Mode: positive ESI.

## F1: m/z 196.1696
+++ (above 30% of base peak): 55.0550 [C4H7+] 69.0706 [C5H9+] 83.0861 [C6H11+] 84.0453 [C4H6NO+] 97.1014 [C7H13+ loss of C5H9NO] 112.0971 140.9997
Annotation: Composition C12H22NO+; not identified further. (p = 1.00). tR 1417 s.
Ranked candidates for C12H21NO [M+H]+: 11-isocyanatoundec-1-ene, C=CCCCCCCCCCN=C=O 10%; something else 90%

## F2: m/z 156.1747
+++ (above 30% of base peak): 156.1747 [C10H22N+ precursor]
++ (5-30%): 58.0660 [C3H8N+ loss of C7H14] 126.1278 [C8H16N+ loss of C2H6] 140.1433 [C9H18N+ loss of CH4]
+ (below 5%): 55.0551 [C4H7+] 69.0706 [C5H9+ loss of C5H13N] 72.0813 [C4H10N+ loss of C6H12] 74.0971 [C4H12N+ loss of C6H10] 83.0860 [C6H11+ loss of C4H11N] 86.0967 [C5H12N+ loss of C5H10] 95.0496 95.0860 100.1124 [C6H14N+ loss of C4H8] 102.0917 116.1435 [C7H18N+ loss of C3H4] 126.0915 141.0004 141.1510
Annotation: Composition C10H22N+; not identified further. (p = 1.00). tR 1417 s.
Ranked candidates for C10H22N [M]+: 1,1,4,4-tetramethylazepan-1-ium, CC1(C)CCC[N+](C)(C)CC1 10%; 1,1,2,2,3,3-hexamethylpyrrolidin-1-ium, CC1(C)CC[N+](C)(C)C1(C)C 4%; something else 86%

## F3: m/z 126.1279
+++ (above 30% of base peak): 58.0660 [C3H8N+ loss of C5H8]
++ (5-30%): 84.9603 86.0970 [C5H12N+ loss of C3H4] 126.1278 [C8H16N+ precursor]
+ (below 5%): 59.0692 84.0814
Annotation: Composition C8H16N+; not identified further. Possibly formed in the source. (p = 0.98). tR 1416 s.

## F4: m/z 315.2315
+++ (above 30% of base peak): 81.0704 [C6H9+] 93.0704 [C7H9+] 135.1168 [C10H15+] 193.1223 [C12H17O2+] 259.1690 [C17H23O2+ loss of C4H8] 315.2314 [C21H31O2+ precursor]
++ (5-30%): 69.0705 [C5H9+] 107.0858 [C8H11+] 109.1016 [C8H13+] 123.0441 [C7H7O2+] 123.1170 [C9H15+] 136.1206 181.1223 [C11H17O2+] 194.1252 207.1380 [C13H19O2+] 221.1531 [C14H21O2+ loss of C7H10] 231.1382 [C15H19O2+ loss of C6H12] 233.1534 [C15H21O2+ loss of C6H10] 235.1695 [C15H23O2+ loss of C6H8] 247.1692 [C16H23O2+ loss of C5H8] 260.1720 273.1849 [C18H25O2+ loss of C3H6]
Annotation: Likely formula C21H30O2 ([M+H]+, ion C21H31O2+). (p = 0.95). tR 1415 s.
Ranked candidates for C21H30O2 [M+H]+: delta9-Tetrahydrocannabinol, CCCCCc1cc(O)c2c(c1)OC(C)(C)C1CCC(C)=CC21 21%; Cannabidiol, C=C(C)C1CCC(C)=CC1c1c(O)cc(CCCCC)cc1O 19%; Isotetrahydrocannabinol, C=C(C)C1CCC2(C)CC1c1c(O)cc(CCCCC)cc1O2 4%; C=C(C)C1CCC=C(C)C1c1c(O)cc(CCCCC)cc1O 4%; CC=CC1CCC(C)=CC1c1c(O)cc(CCCCC)cc1O 4%; something else 48%

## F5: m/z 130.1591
+++ (above 30% of base peak): 85.1017 [C6H13+ loss of C2H7N] 130.1591 [C8H20N+ precursor]
++ (5-30%): 57.0708 [C4H9+ loss of C4H11N]
+ (below 5%): 58.0659 [C3H8N+ loss of C5H12] 68.0995 70.1030 72.0814 [C4H10N+ loss of C4H10] 72.1065 74.0970 [C4H12N+ loss of C4H8] 86.1051 87.8883 103.0870 115.1000
Annotation: Composition C8H20N+; not identified further. (p = 0.97). tR 1419 s.

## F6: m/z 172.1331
+++ (above 30% of base peak): 67.0550 [C5H7+] 74.0608 99.0809 [C6H11O+ loss of C3H7NO] 100.1125 109.1015 [C8H13+ loss of CH5NO2]
++ (5-30%): 55.0551 [C4H7+] 58.0660 72.0452 83.0862 [C6H11+ loss of C3H7NO2] 86.0606 89.0715 95.0861 [C7H11+ loss of C2H7NO2] 101.1158 110.1048 112.1125 119.0860 [C9H11+ loss of 2 H2O + NH3] 126.0914 130.1592 137.0963 [C9H13O+ loss of H2O + NH3] 144.1385 155.1064 [C9H15O2+ loss of NH3] 172.1331 [C9H18NO2+ precursor]
Annotation: Composition C9H18NO2+; not identified further. (p = 1.00). tR 1419 s.

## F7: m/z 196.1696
+++ (above 30% of base peak): 196.1695 [C12H22NO+ precursor]
+ (below 5%): 67.0549 [C5H7+] 81.0703 [C6H9+] 84.0449 [C4H6NO+] 95.0860 [C7H11+]
Annotation: Composition C12H22NO+; not identified further. (p = 1.00). tR 1418 s.
Ranked candidates for C12H21NO [M+H]+: N-prop-2-ynylnonanamide, C#CCNC(=O)CCCCCCCC 7%; CCCCCC=CCC1CCC(=O)N1 (in silico) 5%; something else 88%

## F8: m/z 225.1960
+++ (above 30% of base peak): 207.1855 [C13H23N2+ loss of H2O] 225.1958 [C13H25N2O+ precursor]
++ (5-30%): 69.0456 [C3H5N2+] 165.0541 208.1887
+ (below 5%): 95.0606 [C5H7N2+]
Annotation: Likely formula C13H24N2O ([M+H]+, ion C13H25N2O+). (p = 0.96). tR 1418 s.
Ranked candidates for C13H24N2O [M+H]+: 1-(1H-imidazol-2-yl)decan-1-ol, CCCCCCCCCC(O)c1ncc[nH]1 36%; 1-(1H-imidazol-2-yl)decan-2-ol, CCCCCCCCC(O)Cc1ncc[nH]1 12%; CCCCCCCCCC(O)c1cnc[nH]1 (in silico) 4%; something else 48%

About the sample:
Species named by the depositors: Water
Study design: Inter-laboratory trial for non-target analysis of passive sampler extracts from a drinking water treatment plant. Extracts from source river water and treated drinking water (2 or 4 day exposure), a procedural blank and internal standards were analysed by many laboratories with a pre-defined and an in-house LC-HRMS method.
Material: drinking water passive sampler extract
Method: in-house method, reversed-phase LC-HRMS
Tags: Network
